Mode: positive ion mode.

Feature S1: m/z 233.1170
S, 50-100%: [145.1012 [C11H13+ (C3H4O3 lost)],158.0726 [C11H10O+•],173.0961 [C12H13O+ (C2H4O2 lost)],201.0909 [C13H13O2+ (CH4O lost)]]
M, 10-50%: [105.0702 [C8H9+],130.0779 [C10H10+•],143.0855 [C11H11+ (C3H6O3 lost)],155.0854 [C12H11+ (C2H6O3 lost)],233.1167 [C14H17O3+ precursor]]
W, 0-10%: [91.0546,93.0704,115.0539,117.0701 [C9H9+],119.0857,128.0619,129.0701 [C10H9+],131.0857,145.0643,159.0788,171.0811 [C12H11O+ (C2H6O2 lost)],175.0753,177.0545,178.0620,183.0922,186.0674,187.1478,202.0946,218.0934]
-> Ion formula C14H17O3+; adduct and structure open. Estimated probability 1.00. Collision energy 27.5.

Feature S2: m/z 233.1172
S, 50-100%: [145.1013 [C11H13+ (C3H4O3 lost)],163.1118 [C11H15O+ (C3H2O2 lost)],173.0963 [C12H13O+ (C2H4O2 lost)]]
M, 10-50%: [79.0549 [C6H7+],91.0548 [C7H7+],93.0705 [C7H9+],105.0703 [C8H9+],107.0495 [C7H7O+],117.0701 [C9H9+],119.0859 [C9H11+],121.0649 [C8H9O+],131.0859 [C10H11+],159.1168 [C12H15+ (C2H2O3 lost)],187.1118 [C13H15O+ (CH2O2 lost)],215.1068 [C14H15O2+ (H2O lost)],233.1172 [C14H17O3+ precursor]]
W, 0-10%: [81.0707 [C6H9+],95.0496 [C6H7O+],99.0446 [C5H7O2+],107.0859 [C8H11+],129.0700 [C10H9+],130.0780,143.0855 [C11H11+ (C3H6O3 lost)],145.0650 [C10H9O+ (C4H8O2 lost)],147.1170 [C11H15+ (C3H2O3 lost)],169.1017 [C13H13+ (CH2O2 + H2O lost)],191.1064 [C12H15O2+ (C2H2O lost)],197.0961 [C14H13O+ (2 H2O lost)]]
-> Ion formula C14H17O3+; adduct and structure open. Estimated probability 1.00. Collision energy 27.5.

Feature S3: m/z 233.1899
S, 50-100%: [79.0549 [C6H7+],93.0704 [C7H9+],215.1793 [C16H23+ (H2O lost)],233.1899 [C16H25O+ precursor]]
M, 10-50%: [55.0551 [C4H7+],67.0550 [C5H7+],69.0706 [C5H9+],81.0705 [C6H9+],91.0547 [C7H7+],95.0860 [C7H11+],105.0702 [C8H9+],107.0859 [C8H11+],109.1015 [C8H13+],117.0701 [C9H9+],119.0858 [C9H11+],121.1014 [C9H13+],131.0856 [C10H11+],133.1011 [C10H13+],135.1168 [C10H15+ (C6H10O lost)],145.1010 [C11H13+ (C5H12O lost)],147.1168 [C11H15+ (C5H10O lost)],149.1326 [C11H17+ (C5H8O lost)],159.1168 [C12H15+ (C4H10O lost)],173.1324 [C13H17+ (C3H8O lost)]]
W, 0-10%: [83.0861 [C6H11+],97.0651 [C6H9O+],111.0807 [C7H11O+],187.1480 [C14H19+ (C2H6O lost)]]
-> Ion formula C16H25O+; adduct and structure open. Estimated probability 1.00. Collision energy 27.5.

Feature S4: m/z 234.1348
S, 50-100%: [136.0618 [C5H6N5+ (C6H10O lost)],234.1348 [C11H16N5O+ precursor]]
W, 0-10%: [81.0705 [C6H9+],91.0548,105.0703,117.0702,119.0352,137.0460,149.0962,157.0649]
-> Ion formula C11H16N5O+; adduct and structure open. Estimated probability 0.99. Collision energy 27.5.

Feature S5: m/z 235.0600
S, 50-100%: [235.0601 [C12H11O5+ precursor]]
M, 10-50%: [189.0547 [C11H9O3+ (CH2O2 lost)],205.0496 [C11H9O4+ (CH2O lost)],206.0574 [C11H10O4+•],217.0496 [C12H9O4+ (H2O lost)]]
W, 0-10%: [67.0187,85.0290,105.0703,121.0288 [C7H5O2+],133.0648,149.0233 [C8H5O3+ (C4H6O2 lost)],151.0390 [C8H7O3+ (C4H4O2 lost)],161.0597 [C10H9O2+ (C2H2O3 lost)],167.0341 [C8H7O4+ (C4H4O lost)],177.0547 [C10H9O3+ (C2H2O2 lost)],178.0623,190.0580,192.0417 [C10H8O4+•],207.0642,218.0527]
-> C12H11O5+; most likely C12H10O5 as [M+H]+. No structure assigned. Estimated probability 0.98. Collision energy 27.5.

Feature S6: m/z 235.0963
S, 50-100%: [151.0389 [C8H7O3+ (C5H8O lost)],207.1014 [C12H15O3+ (CO lost)],235.0962 [C13H15O4+ precursor]]
M, 10-50%: [57.0343 [C3H5O+],67.0550 [C5H7+],81.0705 [C6H9+],91.0547 [C7H7+],93.0703 [C7H9+],105.0702 [C8H9+],107.0858 [C8H11+],119.0857 [C9H11+],133.1013 [C10H13+],147.1167 [C11H15+ (C2O4 lost)],149.0960 [C10H13O+ (C3H2O3 lost)],157.1010 [C12H13+ (CH2O4 lost)],161.0597 [C10H9O2+ (C3H6O2 lost)],165.0547 [C9H9O3+ (C4H6O lost)],175.1118,178.0626 [C10H10O3+•],179.0339 [C9H7O4+ (C4H8 lost)],189.0910 [C12H13O2+ (CH2O2 lost)],193.0495 [C10H9O4+ (C3H6 lost)],217.0859 [C13H13O3+ (H2O lost)],217.1583]
W, 0-10%: [95.0495 [C6H7O+],109.0650 [C7H9O+],145.1012 [C11H13+ (C2H2O4 lost)],175.0757 [C11H11O2+ (C2H4O2 lost)]]
-> Ion formula C13H15O4+; adduct and structure open. Estimated probability 0.99. Collision energy 27.5.

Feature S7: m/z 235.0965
S, 50-100%: [235.0963 [C13H15O4+ precursor]]
M, 10-50%: [191.0702 [C11H11O3+ (C2H4O lost)],220.0729 [C12H12O4+•]]
W, 0-10%: [177.0545 [C10H9O3+ (C3H6O lost)],190.0623,192.0768,205.0497 [C11H9O4+ (C2H6 lost)],219.0651 [C12H11O4+ (CH4 lost)],221.0764]
-> C13H15O4+; most likely C13H14O4 as [M+H]+. No structure assigned. Estimated probability 0.97. Collision energy 27.5.

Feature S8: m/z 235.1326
S, 50-100%: [235.1326 [C14H19O3+ precursor]]
M, 10-50%: [128.0621 [C10H8+•],133.0648 [C9H9O+],143.0855 [C11H11+ (C3H8O3 lost)],171.0804 [C12H11O+ (C2H8O2 lost)],175.1116 [C12H15O+ (C2H4O2 lost)],203.1065 [C13H15O2+ (CH4O lost)]]
W, 0-10%: [105.0702 [C8H9+],107.0495 [C7H7O+],129.0702 [C10H9+],131.0489 [C9H7O+],142.0777 [C11H10+•],145.0648 [C10H9O+ (C4H10O2 lost)],145.1011 [C11H13+ (C3H6O3 lost)],146.0726,147.0441 [C9H7O2+ (C5H12O lost)],147.0805 [C10H11O+ (C4H8O2 lost)],160.0882 [C11H12O+•],161.0596 [C10H9O2+ (C4H10O lost)],174.0676,178.0623,188.0831,191.0702 [C11H11O3+ (C3H8 lost)],192.0778,193.0858 [C11H13O3+ (C3H6 lost)],205.0860 [C12H13O3+ (C2H6 lost)],206.0938 [C12H14O3+•],220.1093]
-> Ion formula C14H19O3+; adduct and structure open. Estimated probability 0.99. Collision energy 27.5.

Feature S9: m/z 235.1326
S, 50-100%: [235.1326 [C14H19O3+ precursor]]
M, 10-50%: [67.0550 [C5H7+],81.0706 [C6H9+],91.0547 [C7H7+],93.0704 [C7H9+],95.0860 [C7H11+],105.0703 [C8H9+],107.0857 [C8H11+],119.0856 [C9H11+],128.0622 [C10H8+•],133.0648 [C9H9O+],143.0855 [C11H11+ (C3H8O3 lost)],171.0805 [C12H11O+ (C2H8O2 lost)],175.1119 [C12H15O+ (C2H4O2 lost)],203.1067 [C13H15O2+ (CH4O lost)],217.1949]
W, 0-10%: [79.0549 [C6H7+],109.1014 [C8H13+],121.1015 [C9H13+],133.1011 [C10H13+],135.1169 [C10H15+],145.0646 [C10H9O+ (C4H10O2 lost)],147.0805 [C10H11O+ (C4H8O2 lost)],147.1165 [C11H15+ (C3H4O3 lost)],160.0883 [C11H12O+•],161.0597 [C10H9O2+ (C4H10O lost)],193.0856 [C11H13O3+ (C3H6 lost)],206.0943 [C12H14O3+•]]
-> Ion formula C14H19O3+; adduct and structure open. Estimated probability 0.99. Collision energy 27.5.

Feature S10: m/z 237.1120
S, 50-100%: [107.0495 [C7H7O+],180.0781 [C10H12O3+•],195.1016 [C11H15O3+ (C2H2O lost)]]
M, 10-50%: [67.0550 [C5H7+],79.0548 [C6H7+],81.0705 [C6H9+],91.0548 [C7H7+],95.0860 [C7H11+],135.0804 [C9H11O+],163.0754 [C10H11O2+ (C3H6O2 lost)],237.1112 [C13H17O4+ precursor]]
W, 0-10%: [55.0552 [C4H7+],69.0705 [C5H9+],83.0497 [C5H7O+],93.0704 [C7H9+],95.0496 [C6H7O+],103.0545 [C8H7+],105.0700 [C8H9+],107.0857 [C8H11+],109.1016 [C8H13+],115.0546 [C9H7+],120.0573,121.1013 [C9H13+],135.1169 [C10H15+],137.0597 [C8H9O2+],147.0439 [C9H7O2+ (C4H10O2 lost)],165.0546 [C9H9O3+ (C4H8O lost)],181.0821]
-> C13H17O4+; most likely C13H16O4 as [M+H]+. No structure assigned. Class: Phenol esters. Estimated probability 0.92. Collision energy 27.5.
Structure candidates for C13H16O4 [M+H]+, most likely first: [2,6-dimethoxy-4-[(E)-prop-1-enyl]phenyl] acetate, CC=Cc1cc(OC)c(OC(C)=O)c(OC)c1 (0.39); [4,5-dimethoxy-2-[(E)-prop-1-enyl]phenyl] acetate, CC=Cc1cc(OC)c(OC)cc1OC(C)=O (0.03); none of these (0.58)

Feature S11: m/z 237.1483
S, 50-100%: [237.1484 [C14H21O3+ precursor]]
M, 10-50%: [121.1014 [C9H13+],139.1117 [C9H15O+ (C5H6O2 lost)]]
W, 0-10%: [59.0500 [C3H7O+],69.0343 [C4H5O+],69.0706 [C5H9+],79.0548 [C6H7+],81.0705 [C6H9+],83.0498 [C5H7O+],87.0447 [C4H7O2+],93.0704 [C7H9+],95.0860 [C7H11+],97.0653 [C6H9O+],105.0702 [C8H9+],107.0859 [C8H11+],109.1016 [C8H13+],111.0809 [C7H11O+],123.1171 [C9H15+],133.1012 [C10H13+],135.0806 [C9H11O+],149.0962 [C10H13O+ (C4H8O2 lost)],149.1327 [C11H17+ (C3H4O3 lost)],150.1040 [C10H14O+•],151.1118 [C10H15O+ (C4H6O2 lost)],167.1068 [C10H15O2+ (C4H6O lost)],173.1328 [C13H17+ (CH2O2 + H2O lost)],191.1430 [C13H19O+ (CH2O2 lost)],209.1537 [C13H21O2+ (CO lost)]]
-> Ion formula C14H21O3+; adduct and structure open. Estimated probability 0.98. Collision energy 27.5.

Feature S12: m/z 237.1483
S, 50-100%: [237.1484 [C14H21O3+ precursor]]
M, 10-50%: [139.1118 [C9H15O+ (C5H6O2 lost)]]
W, 0-10%: [59.0500 [C3H7O+],69.0342 [C4H5O+],69.0707 [C5H9+],79.0549 [C6H7+],81.0705 [C6H9+],83.0500 [C5H7O+],87.0445 [C4H7O2+],93.0704 [C7H9+],95.0861 [C7H11+],97.0653 [C6H9O+],105.0703 [C8H9+],107.0860 [C8H11+],111.0808 [C7H11O+],121.1014 [C9H13+],123.1170 [C9H15+],135.0806 [C9H11O+],137.0957 [C9H13O+],149.0962 [C10H13O+ (C4H8O2 lost)],149.1324 [C11H17+ (C3H4O3 lost)],150.1041 [C10H14O+•],151.1120 [C10H15O+ (C4H6O2 lost)],167.1068 [C10H15O2+ (C4H6O lost)],173.1326 [C13H17+ (CH2O2 + H2O lost)],191.1430 [C13H19O+ (CH2O2 lost)],195.1379 [C12H19O2+ (C2H2O lost)],209.1536 [C13H21O2+ (CO lost)]]
-> Ion formula C14H21O3+; adduct and structure open. Estimated probability 0.98. Collision energy 27.5.

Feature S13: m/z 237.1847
S, 50-100%: [81.0706 [C6H9+],151.1118 [C10H15O+ (C5H10O lost)]]
M, 10-50%: [55.0551 [C4H7+],67.0549 [C5H7+],69.0343 [C4H5O+],71.0499 [C4H7O+],79.0550 [C6H7+],93.0704 [C7H9+],95.0861 [C7H11+],99.0809 [C6H11O+],105.0703 [C8H9+],107.0858 [C8H11+],109.0652 [C7H9O+],109.1015 [C8H13+],119.0860 [C9H11+],121.1015 [C9H13+],123.1171 [C9H15+],127.0755 [C7H11O2+],127.1117 [C8H15O+],133.1012 [C10H13+],145.1010,147.1170 [C11H15+ (C4H10O2 lost)],219.1739 [C15H23O+ (H2O lost)],237.1843 [C15H25O2+ precursor]]
W, 0-10%: [69.0706 [C5H9+],135.1171 [C10H15+],149.1326 [C11H17+ (C4H8O2 lost)],155.1071 [C9H15O2+ (C6H10 lost)]]
-> Ion formula C15H25O2+; adduct and structure open. Estimated probability 1.00. Collision energy 27.5.

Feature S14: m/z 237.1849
S, 50-100%: [55.0551 [C4H7+],83.0498 [C5H7O+],133.1013 [C10H13+]]
M, 10-50%: [67.0551 [C5H7+],71.0500 [C4H7O+],81.0706 [C6H9+],91.0548 [C7H7+],93.0705 [C7H9+],95.0860 [C7H11+],97.0653 [C6H9O+],105.0703 [C8H9+],107.0859 [C8H11+],109.1016 [C8H13+],111.0809 [C7H11O+],119.0858 [C9H11+],121.1014 [C9H13+],123.1172 [C9H15+],131.0859,139.1118 [C9H15O+ (C6H10O lost)],147.1168 [C11H15+ (C4H10O2 lost)],149.1324 [C11H17+ (C4H8O2 lost)],151.1118 [C10H15O+ (C5H10O lost)],159.1168 [C12H15+ (C3H10O2 lost)],201.1636 [C15H21+ (2 H2O lost)],219.1747 [C15H23O+ (H2O lost)],237.1847 [C15H25O2+ precursor]]
W, 0-10%: [69.0707 [C5H9+],145.1012]
-> Ion formula C15H25O2+; adduct and structure open. Estimated probability 1.00. Collision energy 27.5.

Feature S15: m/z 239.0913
S, 50-100%: [123.0443 [C7H7O2+],193.0860 [C11H13O3+ (CH2O2 lost)],221.0809 [C12H13O4+ (H2O lost)]]
M, 10-50%: [71.0499 [C4H7O+],137.0596 [C8H9O2+],175.0754 [C11H11O2+ (CH2O2 + H2O lost)],178.0624 [C10H10O3+•],203.0703 [C12H11O3+ (2 H2O lost)]]
W, 0-10%: [95.0858,105.0703 [C8H9+],107.0494,119.0859,123.0808,129.0700 [C10H9+],135.0804,147.0805 [C10H11O+ (C2H4O4 lost)],151.0392 [C8H7O3+ (C4H8O2 lost)],151.0753 [C9H11O2+ (C3H4O3 lost)],157.0642,160.0519,161.0597,163.0395,163.0756 [C10H11O2+ (C2H4O3 lost)],165.0550,165.0914 [C10H13O2+ (C2H2O3 lost)],177.0550,179.0701 [C10H11O3+ (C2H4O2 lost)],194.0895]
-> C12H15O5+; most likely C12H14O5 as [M+H]+. No structure assigned. Estimated probability 0.94. Collision energy 27.5.

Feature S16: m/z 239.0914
S, 50-100%: [123.0443 [C7H7O2+],193.0861 [C11H13O3+ (CH2O2 lost)],221.0809 [C12H13O4+ (H2O lost)]]
M, 10-50%: [71.0500 [C4H7O+],105.0703 [C8H9+],133.0649 [C9H9O+],137.0599 [C8H9O2+],151.0394 [C8H7O3+ (C4H8O2 lost)],151.0753 [C9H11O2+ (C3H4O3 lost)],165.0914 [C10H13O2+ (C2H2O3 lost)],175.0757 [C11H11O2+ (CH2O2 + H2O lost)],178.0624 [C10H10O3+•],203.0704 [C12H11O3+ (2 H2O lost)]]
W, 0-10%: [67.0551 [C5H7+],91.0548 [C7H7+],93.0706,95.0497,119.0861 [C9H11+],123.0807 [C8H11O+],129.0701 [C10H9+],135.0806 [C9H11O+],147.0809 [C10H11O+ (C2H4O4 lost)],160.0520,163.0757 [C10H11O2+ (C2H4O3 lost)],177.0545 [C10H9O3+ (C2H6O2 lost)],179.0707 [C10H11O3+ (C2H4O2 lost)],194.0895,239.0903 [C12H15O5+ precursor]]
-> C12H15O5+; most likely C12H14O5 as [M+H]+. No structure assigned. Estimated probability 0.94. Collision energy 27.5.

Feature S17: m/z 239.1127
S, 50-100%: [85.0291 [C4H5O2+]]
M, 10-50%: [61.0293 [C2H5O2+],69.0344 [C4H5O+],97.0289 [C5H5O2+],97.0765,127.0391 [C6H7O3+],145.0495 [C6H9O4+ (C3H10O3 lost)],197.0771,215.0879]
W, 0-10%: [55.0188,57.0343 [C3H5O+],59.0499 [C3H7O+],70.0659,81.0343 [C5H5O+],91.0394 [C3H7O3+],98.9762,99.0447 [C5H7O2+],109.0288 [C6H5O2+],115.0247,116.9864,119.0190,131.0196,136.0617,150.0558,155.0668,173.0777,215.0044,233.0147]
-> C9H19O7+; most likely C9H18O7 as [M+H]+. No structure assigned. Estimated probability 0.94. Collision energy 27.5.

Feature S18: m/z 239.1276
S, 50-100%: [107.0495 [C7H7O+],137.0597 [C8H9O2+],163.0754 [C10H11O2+ (C3H8O2 lost)],175.0754 [C11H11O2+ (C2H8O2 lost)]]
M, 10-50%: [79.0549 [C6H7+],91.0548 [C7H7+],103.0546 [C8H7+],105.0703 [C8H9+],115.0544 [C9H7+],117.0701 [C9H9+],121.0649 [C8H9O+],123.0442 [C7H7O2+],131.0493 [C9H7O+],133.0648 [C9H9O+],135.0440 [C8H7O2+],135.0804 [C9H11O+],136.0520 [C8H8O2+•],138.0676 [C8H10O2+•],147.0803 [C10H11O+ (C3H8O3 lost)],165.0911 [C10H13O2+ (C3H6O2 lost)],175.1109,179.0702 [C10H11O3+ (C3H8O lost)],180.0780 [C10H12O3+•],181.0859 [C10H13O3+ (C3H6O lost)],182.0938 [C10H14O3+•],193.0858 [C11H13O3+ (C2H6O lost)],203.1067 [C13H15O2+ (2 H2O lost)],224.1046 [C12H16O4+•]]
-> C13H19O4+; most likely C13H18O4 as [M+H]+. No structure assigned. Estimated probability 0.99. Collision energy 27.5.
Structure candidates for C13H18O4 [M+H]+, most likely first: 3-[3-methoxy-4-(oxiran-2-ylmethoxy)phenyl]propan-1-ol, COc1cc(CCCO)ccc1OCC1CO1 (0.18); none of these (0.82)

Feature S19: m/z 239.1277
S, 50-100%: [157.1011 [C12H13+ (CH6O4 lost)],175.1118 [C12H15O+ (CH2O2 + H2O lost)],193.1225 [C12H17O2+ (CH2O2 lost)]]
M, 10-50%: [67.0550 [C5H7+],69.0510,71.0499 [C4H7O+],79.0547 [C6H7+],91.0549 [C7H7+],105.0703 [C8H9+],107.0495 [C7H7O+],109.0654 [C7H9O+],119.0858 [C9H11+],133.0649 [C9H9O+],133.1013 [C10H13+],135.0806 [C9H11O+],137.0598 [C8H9O2+],142.0777 [C11H10+•],153.0547 [C8H9O3+ (C5H10O lost)],163.0756 [C10H11O2+ (C3H8O2 lost)],179.1066 [C11H15O2+ (C2H4O2 lost)],221.1166 [C13H17O3+ (H2O lost)]]
W, 0-10%: [81.0704 [C6H9+],95.0860 [C7H11+],109.1017 [C8H13+],117.0700 [C9H9+],147.1169 [C11H15+ (C2H4O4 lost)],175.0766,193.0860 [C11H13O3+ (C2H6O lost)]]
-> C13H19O4+; most likely C13H18O4 as [M+H]+. No structure assigned. Estimated probability 0.92. Collision energy 27.5.

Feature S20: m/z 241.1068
S, 50-100%: [91.0547 [C7H7+],117.0701 [C9H9+],131.0856 [C10H11+],163.0754 [C10H11O2+ (C2H6O3 lost)]]
M, 10-50%: [67.0550,79.0548 [C6H7+],85.0654 [C5H9O+],93.0704 [C7H9+],97.0290 [C5H5O2+],105.0703 [C8H9+],107.0859 [C8H11+],111.0446 [C6H7O2+],115.0545 [C9H7+],116.0629 [C9H8+•],125.0234 [C6H5O3+],129.0701 [C10H9+],135.0803 [C9H11O+],145.0647 [C10H9O+ (C2H8O4 lost)],159.0805 [C11H11O+ (CH6O4 lost)],161.0595 [C10H9O2+ (C2H8O3 lost)],177.0911 [C11H13O2+ (CH2O2 + H2O lost)],187.0752 [C12H11O2+ (3 H2O lost)],205.0861 [C12H13O3+ (2 H2O lost)]]
W, 0-10%: [69.0343,83.0497 [C5H7O+],119.0858 [C9H11+],133.0650 [C9H9O+],181.0859 [C10H13O3+ (C2H4O2 lost)]]
-> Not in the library, but it fragments like 12-hydroxyjasmonic acid (O=C(O)CC1CCC(=O)C1CC=CCCO) offset by +13.9793 = +O -H2. Ion C12H17O5+, neutral C12H16O5. Treat the relationship as a lead only. Collision energy 27.5.

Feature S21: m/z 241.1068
S, 50-100%: [91.0547 [C7H7+],117.0701 [C9H9+],131.0856 [C10H11+],163.0754 [C10H11O2+ (C2H6O3 lost)]]
M, 10-50%: [67.0550,79.0548 [C6H7+],85.0654 [C5H9O+],93.0704 [C7H9+],97.0290 [C5H5O2+],105.0703 [C8H9+],107.0859 [C8H11+],111.0446 [C6H7O2+],115.0545 [C9H7+],116.0629 [C9H8+•],125.0234 [C6H5O3+],129.0701 [C10H9+],135.0803 [C9H11O+],145.0647 [C10H9O+ (C2H8O4 lost)],159.0805 [C11H11O+ (CH6O4 lost)],161.0595 [C10H9O2+ (C2H8O3 lost)],177.0911 [C11H13O2+ (CH2O2 + H2O lost)],187.0752 [C12H11O2+ (3 H2O lost)],205.0861 [C12H13O3+ (2 H2O lost)]]
W, 0-10%: [69.0343,83.0497 [C5H7O+],119.0858 [C9H11+],133.0650 [C9H9O+],181.0859 [C10H13O3+ (C2H4O2 lost)]]
-> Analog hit: 12-hydroxyjasmonic acid | O=C(O)CC1CCC(=O)C1CC=CCCO | [M+H]+ | delta +13.9793 | +O -H2. Ion C12H17O5+, neutral C12H16O5. Treat the relationship as a lead only. Collision energy 27.5.

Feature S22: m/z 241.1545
S, 50-100%: [241.1545 [C12H21N2O3+ precursor]]
M, 10-50%: [58.0660 [C3H8N+]]
W, 0-10%: [70.0659 [C4H8N+],81.0341,84.0814 [C5H10N+],98.0970 [C6H12N+],98.9758,100.1127,116.9862,128.1071 [C7H14NO+],144.1017 [C7H14NO2+ (C5H7NO lost)],164.0705 [C9H10NO2+ (C3H11NO lost)],168.1021 [C9H14NO2+ (C3H7NO lost)],196.0968 [C10H14NO3+ (C2H7N lost)],199.0740,213.1599,217.0850]
-> Ion formula C12H21N2O3+; adduct and structure open. Estimated probability 1.00. Collision energy 27.5.
Structure candidates, most likely first: N,N-dimethyl-prolyl-proline, C[N+]1(C)CCCC1C(=O)N1CCCC1C(=O)O as [M]+ (0.30); CN(C)CCC=CC(=O)N1CCCC1C(=O)O as [M+H]+ (in silico) (0.03); none of these (0.67)

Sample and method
Species named by the depositors: Callistemon rigidus
Instrument: Q Exactive
Title: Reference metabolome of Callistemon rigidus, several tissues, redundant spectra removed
